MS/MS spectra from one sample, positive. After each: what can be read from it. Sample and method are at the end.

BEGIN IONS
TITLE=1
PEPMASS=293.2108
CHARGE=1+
55.0548 29 C4H7+
67.0546 44 C5H7+
69.0703 32 C5H9+
79.0545 38 C6H7+
81.0701 67 C6H9+
93.0700 49 C7H9+
95.0492 30 C6H7O+
95.0855 56 C7H11+
97.0648 33 C6H9O+
105.0700 32 C8H9+
107.0856 56 C8H11+
109.1012 35 C8H13+
119.0856 34 C9H11+
121.1013 38
131.0858 27 C10H11+
133.1011 37
145.1012 24
147.1169 29 C11H15+
149.0963 32 C10H13O+
151.1117 34 C10H15O+
275.2003 92 C18H27O2+ (loss of H2O)
293.2105 100 C18H29O3+ precursor
END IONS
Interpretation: The ion is C18H29O3+. Class: Fatty Acyls. RT = 4.5 min

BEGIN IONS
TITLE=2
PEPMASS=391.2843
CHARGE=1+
81.0700 8 C6H9+
95.0855 9 C7H11+
107.0855 10 C8H11+
109.1012 9 C8H13+
145.1011 56
147.1167 10 C11H15+
149.1324 23 C11H17+
159.1168 9 C12H15+
161.1325 8 C12H17+
199.1480 13 C15H19+
201.1636 12 C15H21+
213.1636 11 C16H21+
215.1794 15 C16H23+
245.1533 7 C16H21O2+
309.2568 100 C23H33+ (loss of CH6O4)
310.2602 27
319.2415 9 C24H31+ (loss of H8O4)
337.2521 23 C24H33O+ (loss of 3 H2O)
355.2632 60 C24H35O2+ (loss of 2 H2O)
356.2664 18
373.2736 28 C24H37O3+ (loss of H2O)
374.2771 9
END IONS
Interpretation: Neutral formula C24H38O4 ([M+H]+); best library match 12-Ketolithocholic acid, SMILES CC(CCC(=O)O)C1CCC2C3CCC4CC(O)CCC4(C)C3CC(=O)C12C. RT = 4.7 min

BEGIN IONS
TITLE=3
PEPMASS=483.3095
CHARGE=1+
81.0701 23 C6H9+
95.0856 44 C7H11+
107.0855 29 C8H11+
109.1012 28 C8H13+
119.0855 36 C9H11+
121.1012 30
133.1011 26
145.1012 29
147.1168 28 C11H15+
157.1013 23 C12H13+
159.1170 100 C12H15+
161.1326 49 C12H17+
171.1169 24 C13H15+
173.1326 38 C13H17+
175.1482 39 C13H19+
185.1325 41 C14H17+
187.1482 32 C14H19+
199.1481 22 C15H19+
203.1431 36 C14H19O+
217.1588 23 C15H21O+
231.1381 27
437.3054 28
END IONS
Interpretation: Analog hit: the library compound | C#CCOC(=O)C1(C)CCC2(C)CCC3(C)C(=C2C1)CC(=O)C1C2(C)CCC(OC(C)=O)C(C)(C)C2CCC13C | [M+H]+ | delta -68.0626 | -C5H8. That gives C30H42O5 ([M+H]+). The link is tentative. RT = 4.7 min

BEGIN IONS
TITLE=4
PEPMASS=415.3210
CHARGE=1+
81.0701 39 C6H9+
93.0700 20 C7H9+
95.0856 52 C7H11+
107.0855 30 C8H11+
109.1013 35 C8H13+
119.0856 100 C9H11+
121.1013 29
133.1012 20
135.1168 31 C10H15+
145.1012 16
147.1168 33 C11H15+
149.0962 29 C10H13O+
149.1326 19 C11H17+
159.1169 22 C12H15+
161.1327 31 C12H17+
175.1482 20 C13H19+
189.1637 19 C14H21+
201.1637 20 C15H21+
203.1795 18 C15H23+
215.1796 30 C16H23+
397.3095 24 C27H41O2+ (loss of H2O)
415.3209 85 C27H43O3+ precursor
END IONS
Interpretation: The ion is C27H43O3+. Class: Steroids and steroid derivatives. RT = 4.9 min

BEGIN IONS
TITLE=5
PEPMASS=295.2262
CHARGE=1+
55.0547 34 C4H7+
67.0546 88 C5H7+
69.0702 39 C5H9+
71.0858 91 C5H11+
79.0544 40 C6H7+
81.0701 90 C6H9+
83.0857 43 C6H11+
93.0700 63 C7H9+
95.0856 63 C7H11+
97.1012 54 C7H13+
99.0805 80 C6H11O+
105.0699 29 C8H9+
107.0856 52 C8H11+
109.1012 45 C8H13+
119.0855 33 C9H11+
121.1012 38
125.0961 53 C8H13O+
133.1012 34
135.1168 36 C10H15+
151.1118 66 C10H15O+
161.1326 35 C12H17+
277.2159 100 C18H29O2+ (loss of H2O)
END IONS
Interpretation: The ion is C18H31O3+. RT = 4.8 min

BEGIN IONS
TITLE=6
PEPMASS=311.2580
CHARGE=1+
55.0547 15 C4H7+
67.0546 58 C5H7+
69.0702 26 C5H9+
79.0545 15 C6H7+
81.0701 100 C6H9+
83.0857 24 C6H11+
91.0542 12 C7H7+
93.0700 29 C7H9+
95.0856 94 C7H11+
97.1013 19 C7H13+
107.0857 22 C8H11+
109.1013 54 C8H13+
119.0856 15 C9H11+
121.1013 40
123.1169 25 C9H15+
133.1012 17
135.1168 24 C10H15+
147.1167 19 C11H15+
161.1327 20 C12H17+
265.2163 13 C17H29O2+ (loss of C2H6O)
279.2317 13 C18H31O2+ (loss of CH4O)
293.2107 40
END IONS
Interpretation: The ion is C19H35O3+. Class: Fatty Acyls. RT = 4.9 min

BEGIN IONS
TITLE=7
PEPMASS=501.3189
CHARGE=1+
95.0856 69 C7H11+
107.0856 50 C8H11+
109.1012 49 C8H13+
119.0855 67 C9H11+
121.1012 59
133.1012 53
145.1012 58
147.1168 60 C11H15+
159.1170 85 C12H15+
161.1325 82 C12H17+
171.1169 55 C13H15+
173.1324 73 C13H17+
175.1482 100 C13H19+
185.1325 67 C14H17+
187.1482 57 C14H19+
199.1480 61 C15H19+
201.1636 44 C15H21+
203.1433 57
217.1586 47 C15H21O+
221.1538 53 C14H21O2+
437.3050 65 C29H41O3+ (loss of CH2O2 + H2O)
465.3005 48 C30H41O4+ (loss of 2 H2O)
END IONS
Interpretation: Level 3: related to the [M+H]+ ion of ilexgeninA, CC1CCC2(C(=O)O)CCC3(C)C(=CCC4C5(C)CCC(O)C(C)(C(=O)O)C5CCC43C)C2C1(C)O, with -H2 (-2.0157 Da). So [M+H]+ of C30H44O6. The scaffold is a hypothesis. RT = 4.7 min

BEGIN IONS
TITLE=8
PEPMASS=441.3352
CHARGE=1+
81.0701 39 C6H9+
95.0856 67 C7H11+
107.0856 41 C8H11+
109.1013 54 C8H13+
119.0856 33 C9H11+
121.1012 53
123.1169 46 C9H15+
133.1012 31
135.1169 32 C10H15+
147.1169 35 C11H15+
149.0962 100 C10H13O+
149.1326 38 C11H17+
155.0104 32
159.1169 29 C12H15+
161.1326 33 C12H17+
173.1326 28 C13H17+
175.1483 30 C13H19+
177.1638 36 C13H21+
187.1482 33 C14H19+
189.1638 32 C14H21+
201.1637 28
299.2578 27
END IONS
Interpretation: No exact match. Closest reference: Enoxolone, CC1(C(=O)O)CCC2(C)CCC3(C)C(=C2C1)CC(=O)C1C2(C)CCC(O)C(C)(C)C2CCC13C ([M+H]+ 471.3469), shifted by -30.0106 (-CH2O). Likely C29H44O3, observed as [M+H]+. Treat the relationship as a lead only. RT = 5.0 min

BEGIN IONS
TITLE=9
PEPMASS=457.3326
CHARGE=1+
81.0701 48 C6H9+
95.0855 100 C7H11+
107.0856 55 C8H11+
109.1012 58 C8H13+
119.0856 54 C9H11+
121.1012 55
133.1012 55
135.1168 35 C10H15+
145.1012 37
147.1168 60 C11H15+
149.1326 39 C11H17+
159.1170 41 C12H15+
161.1326 53 C12H17+
163.1482 51 C12H19+
173.1327 45 C13H17+
175.1482 53 C13H19+
187.1481 54 C14H19+
189.1637 69 C14H21+
201.1639 38 C15H21+
203.1795 31 C15H23+
233.1537 35 C15H21O2+
291.1949 32 C18H27O3+
END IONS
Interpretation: The ion is C29H45O4+. RT = 4.7 min

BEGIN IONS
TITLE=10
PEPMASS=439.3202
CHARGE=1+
81.0701 56 C6H9+
95.0856 83 C7H11+
107.0856 58 C8H11+
109.1013 59 C8H13+
119.0856 69 C9H11+
121.1013 50
133.1012 46
135.1168 37 C10H15+
145.1012 59
147.1169 49 C11H15+
149.0962 100 C10H13O+
159.1170 61 C12H15+
161.1326 40 C12H17+
173.1327 59 C13H17+
175.1483 49 C13H19+
185.1326 37 C14H17+
187.1484 74 C14H19+
189.1273 41 C13H17O+
189.1639 37 C14H21+
201.1638 52 C15H21+
233.1540 38 C15H21O2+
439.3213 40 C29H43O3+ precursor
END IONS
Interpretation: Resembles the [M+H]+ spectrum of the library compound (CC(=CCCC(C)C1CCC2(C)C3=CCC4C(C)(C)C(=O)CCC4(C)C3CCC12C)C(=O)O, m/z 455.3520); the precursor differs by -CH4. Formula C29H42O3, [M+H]+. Treat the relationship as a lead only. RT = 4.7 min

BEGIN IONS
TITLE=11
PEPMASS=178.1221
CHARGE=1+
58.0656 20 C3H8N+
59.0734 2
81.0699 1
91.0543 12 C7H7+ (loss of C4H9NO)
95.0856 1
119.0492 47 C8H7O+ (loss of C3H9N)
120.0524 4
161.1326 1
178.1226 100 C11H16NO+ precursor
END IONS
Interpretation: The ion is C11H16NO+. Class: Benzene and substituted derivatives. RT = 4.8 min.
Candidates for C11H16NO [M]+, with the chance of each: 34% (3-formylphenyl)methyl-trimethylazanium, C[N+](C)(C)Cc1cccc(C=O)c1; 27% (2-formylphenyl)methyl-trimethylazanium, C[N+](C)(C)Cc1ccccc1C=O; 16% trimethyl(phenacyl)azanium, C[N+](C)(C)CC(=O)c1ccccc1; 4% (4-formylphenyl)methyl-trimethylazanium, C[N+](C)(C)Cc1ccc(C=O)cc1; 19% none of these

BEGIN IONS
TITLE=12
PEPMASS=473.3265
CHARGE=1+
81.0701 46 C6H9+
95.0856 80 C7H11+
107.0855 55 C8H11+
109.1013 44 C8H13+
119.0856 63 C9H11+
121.1013 58
133.1012 50
145.1013 65
147.1168 58 C11H15+
149.0963 69 C10H13O+
149.1326 51 C11H17+
159.1170 64 C12H15+
161.1327 69 C12H17+
163.1483 52 C12H19+
171.1169 47 C13H15+
173.1326 79 C13H17+
175.1482 96 C13H19+
185.1326 54 C14H17+
187.1482 100 C14H19+
199.1483 50 C15H19+
201.1638 52 C15H21+
437.3051 46 C29H41O3+ (loss of 2 H2O)
END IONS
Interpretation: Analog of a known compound (C=C(C)C1CCC2(C(=O)O)CCC3(C)C(CCC4C5(C)CCC(=O)C(C)(C)C5C(O)CC43C)C12); mass difference +1.9793, +O -CH2. So [M+H]+ of C29H44O5. The scaffold is a hypothesis. RT = 4.7 min

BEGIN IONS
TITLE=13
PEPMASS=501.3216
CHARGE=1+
81.0701 30 C6H9+
95.0856 56 C7H11+
107.0492 100
107.0856 40 C8H11+
119.0856 52 C9H11+
121.1012 34
133.1013 39
145.1012 47
147.1168 40 C11H15+
157.1014 34 C12H13+
159.1170 57 C12H15+
161.1325 45 C12H17+
173.1325 47 C13H17+
175.1481 58 C13H19+
185.1326 43 C14H17+
187.1482 79 C14H19+
199.1481 72 C15H19+
201.1640 39 C15H21+
245.1538 51 C16H21O2+
437.3054 48 C29H41O3+ (loss of CH2O2 + H2O)
465.3016 30 C30H41O4+ (loss of 2 H2O)
501.3143 50
END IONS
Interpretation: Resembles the [M+H]+ spectrum of ilexgeninA (CC1CCC2(C(=O)O)CCC3(C)C(=CCC4C5(C)CCC(O)C(C)(C(=O)O)C5CCC43C)C2C1(C)O, m/z 503.3367); the precursor differs by -H2. So [M+H]+ of C30H44O6. The scaffold is a hypothesis. RT = 4.5 min

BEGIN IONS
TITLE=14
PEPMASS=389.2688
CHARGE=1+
107.0855 6 C8H11+
119.0855 6 C9H11+
133.1012 7
145.1012 26
147.1168 69 C11H15+
148.1202 8
159.1169 7 C12H15+
161.1326 10 C12H17+
165.1275 9 C11H17O+
197.1326 6 C15H17+
199.1479 10 C15H19+
211.1482 8 C16H19+
213.1638 11 C16H21+
229.1590 6 C16H21O+
307.2413 16 C23H31+ (loss of CH6O4)
325.2524 100 C23H33O+ (loss of CH2O2 + H2O)
326.2558 28
335.2367 12 C24H31O+ (loss of 3 H2O)
353.2476 29 C24H33O2+ (loss of 2 H2O)
354.2510 8
371.2582 55 C24H35O3+ (loss of H2O)
372.2617 16
END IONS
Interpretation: The ion is C24H37O4+. Class: Steroids and steroid derivatives. RT = 4.8 min

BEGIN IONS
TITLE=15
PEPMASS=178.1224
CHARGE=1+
58.0656 18 C3H8N+
59.0734 1
91.0543 12 C7H7+ (loss of C4H9NO)
95.0857 1
119.0492 46 C8H7O+ (loss of C3H9N)
120.0525 4
121.1013 1
145.0280 1
178.1227 100 C11H16NO+ precursor
END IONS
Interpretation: The ion is C11H16NO+. Class: Benzene and substituted derivatives. RT = 5.0 min.
Candidates for C11H16NO [M]+, with the chance of each: 34% (3-formylphenyl)methyl-trimethylazanium, C[N+](C)(C)Cc1cccc(C=O)c1; 27% (2-formylphenyl)methyl-trimethylazanium, C[N+](C)(C)Cc1ccccc1C=O; 16% trimethyl(phenacyl)azanium, C[N+](C)(C)CC(=O)c1ccccc1; 4% (4-formylphenyl)methyl-trimethylazanium, C[N+](C)(C)Cc1ccc(C=O)cc1; 19% none of these

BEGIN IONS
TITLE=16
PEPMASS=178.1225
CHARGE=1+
58.0657 22 C3H8N+
59.0734 2
81.0701 1
91.0543 12 C7H7+ (loss of C4H9NO)
95.0856 2 C7H11+ (loss of C4H5NO)
107.0856 1
119.0492 47 C8H7O+ (loss of C3H9N)
120.0525 4
121.1012 3
178.1227 100 C11H16NO+ precursor
END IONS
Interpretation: The ion is C11H16NO+. Class: Benzene and substituted derivatives. RT = 4.5 min.
Candidates for C11H16NO [M]+, with the chance of each: 34% (3-formylphenyl)methyl-trimethylazanium, C[N+](C)(C)Cc1cccc(C=O)c1; 27% (2-formylphenyl)methyl-trimethylazanium, C[N+](C)(C)Cc1ccccc1C=O; 16% trimethyl(phenacyl)azanium, C[N+](C)(C)CC(=O)c1ccccc1; 4% (4-formylphenyl)methyl-trimethylazanium, C[N+](C)(C)Cc1ccc(C=O)cc1; 19% none of these

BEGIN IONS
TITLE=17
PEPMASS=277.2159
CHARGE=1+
67.0546 23 C5H7+
69.0702 17 C5H9+
71.0859 14 C5H11+
79.0545 27 C6H7+
81.0701 31 C6H9+
93.0700 49 C7H9+
95.0856 25 C7H11+
99.0805 13 C6H11O+
105.0699 13 C8H9+
107.0856 34 C8H11+
109.1013 18 C8H13+
119.0857 14 C9H11+
121.1012 29
133.1013 15
135.1169 33 C10H15+
147.1169 15 C11H15+
149.1325 18 C11H17+
151.1119 13 C10H15O+
161.1327 13 C12H17+
163.1118 12 C11H15O+
259.2055 13 C18H27O+ (loss of H2O)
277.2159 100 C18H29O2+ precursor
END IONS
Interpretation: The ion is C18H29O2+. RT = 4.8 min

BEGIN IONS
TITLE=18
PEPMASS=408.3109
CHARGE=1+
95.0856 3
107.0855 4
121.1012 3
135.1168 4
145.1013 3
147.1169 4
159.1169 5 C12H15+
199.1482 3
211.1483 3
213.1637 8 C16H21+
227.1792 4
229.1589 3
241.1588 3
285.2210 4
319.2417 9 C24H31+ (loss of H11NO4)
337.2524 43 C24H33O+ (loss of H9NO3)
338.2558 12
355.2635 100 C24H35O2+ (loss of 2 H2O + NH3)
356.2668 30
373.2740 36 C24H37O3+ (loss of H2O + NH3)
374.2773 10
408.3105 8 C24H42NO4+ precursor
END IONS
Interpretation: The ion is C24H42NO4+. Class: Steroids and steroid derivatives. RT = 5.0 min

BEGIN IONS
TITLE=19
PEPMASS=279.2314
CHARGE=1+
55.0548 9 C4H7+
57.0704 10 C4H9+
67.0546 63 C5H7+
69.0703 17 C5H9+
79.0545 11 C6H7+
81.0701 100 C6H9+
83.0857 17 C6H11+
93.0700 16 C7H9+
95.0856 92 C7H11+
97.1012 10 C7H13+
107.0856 18 C8H11+
109.1013 49 C8H13+
121.1013 22
123.1169 29 C9H15+
133.1013 10
135.1168 16 C10H15+
137.1325 10 C10H17+
147.1169 12 C11H15+
149.0235 80
161.1324 10 C12H17+
261.2216 14 C18H29O+ (loss of H2O)
279.2320 34 C18H31O2+ precursor
END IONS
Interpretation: The ion is C18H31O2+. RT = 5.1 min

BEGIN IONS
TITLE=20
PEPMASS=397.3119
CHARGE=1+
67.0547 32 C5H7+
81.0701 90 C6H9+
93.0699 44 C7H9+
95.0856 67 C7H11+
100.0758 35
105.0701 35 C8H9+
107.0855 51 C8H11+
109.1013 50 C8H13+
119.0854 29 C9H11+
121.1012 48
131.0855 26 C10H11+
133.1013 67
135.1167 37 C10H15+
145.1012 67
147.1167 37 C11H15+
157.1012 26 C12H13+
159.1170 82 C12H15+
161.1330 37 C12H17+
173.1319 36 C13H17+
357.2785 53 C24H37O2+ (loss of C3H4)
379.3108 44
397.3107 100 C27H41O2+ precursor
END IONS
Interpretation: The ion is C27H41O2+. Class: Steroids and steroid derivatives. RT = 4.6 min.
Candidates for C27H44O4 [M+H-2H2O]+, with the chance of each: 14% 3beta,7alpha-Dihydroxy-5-cholestenoate, CC(CCCC(C)C1CCC2C3C(O)C=C4CC(O)CCC4(C)C3CCC12C)C(=O)O; 86% none of these

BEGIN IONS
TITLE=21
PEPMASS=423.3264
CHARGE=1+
60.0813 21
67.0546 16 C5H7+
69.0703 10 C5H9+
81.0701 28 C6H9+
85.0286 100 C4H5O2+
93.0699 10 C7H9+
95.0856 30 C7H11+
107.0855 11 C8H11+
109.1013 21 C8H13+
119.0856 7 C9H11+
121.1012 14
123.1169 11 C9H15+
133.1012 9
135.1168 11 C10H15+
145.1013 9
147.1169 8 C11H15+
149.0962 51 C10H13O+
149.1326 7 C11H17+
159.1169 9 C12H15+
184.0969 7
189.1274 17 C13H17O+
423.3272 29 C29H43O2+ precursor
END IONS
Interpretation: The ion is C29H43O2+. This ion alone may not settle the call. RT = 5.1 min

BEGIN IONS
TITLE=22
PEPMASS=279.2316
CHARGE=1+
67.0546 71 C5H7+
69.0703 19 C5H9+
79.0544 13 C6H7+
81.0701 100 C6H9+
83.0857 16 C6H11+
93.0700 20 C7H9+
95.0856 100 C7H11+
97.1013 12 C7H13+
107.0856 19 C8H11+
109.1013 53 C8H13+
119.0856 10 C9H11+
121.1012 28
123.1169 27 C9H15+
133.1012 12
135.1168 20 C10H15+
137.1326 11 C10H17+
147.1169 15 C11H15+
149.1327 10 C11H17+
161.1326 15 C12H17+
243.2111 10 C18H27+ (loss of 2 H2O)
261.2213 21 C18H29O+ (loss of H2O)
279.2316 49 C18H31O2+ precursor
END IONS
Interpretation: The ion is C18H31O2+. RT = 4.6 min

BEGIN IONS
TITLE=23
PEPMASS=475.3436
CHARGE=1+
81.0701 33 C6H9+
93.0700 28 C7H9+
95.0856 41 C7H11+
107.0855 32 C8H11+
109.1013 34 C8H13+
119.0855 26 C9H11+
121.1013 35
123.1167 17 C9H15+
133.1013 25
135.1170 26 C10H15+
138.0550 23
145.1017 23
147.1168 23 C11H15+
149.0962 100 C10H13O+
149.1327 18 C11H17+
159.1169 22 C12H15+
161.1328 30 C12H17+
173.1326 21 C13H17+
175.1482 22 C13H19+
187.1485 20 C14H19+
189.1272 25 C13H17O+
439.3236 17
END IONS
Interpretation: Level 3: related to the [M+H]+ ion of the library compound, CC(C(O)C=CC(C)(C)O)C1CCC2(C)C3C(=O)C=C4C(CCC(O)C4(C)C)C3(C)CCC12C, with +O -CH2 (+1.9793 Da). Ion C29H47O5+, neutral C29H46O5. Treat the relationship as a lead only. RT = 4.9 min

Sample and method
Organism: Mus musculus
Acquired on: Q Exactive
Study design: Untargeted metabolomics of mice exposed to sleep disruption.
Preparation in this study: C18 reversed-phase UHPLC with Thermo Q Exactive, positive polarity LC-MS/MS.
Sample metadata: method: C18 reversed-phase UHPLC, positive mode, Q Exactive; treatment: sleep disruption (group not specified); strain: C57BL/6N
Project: ONR MouseStudy
Accession: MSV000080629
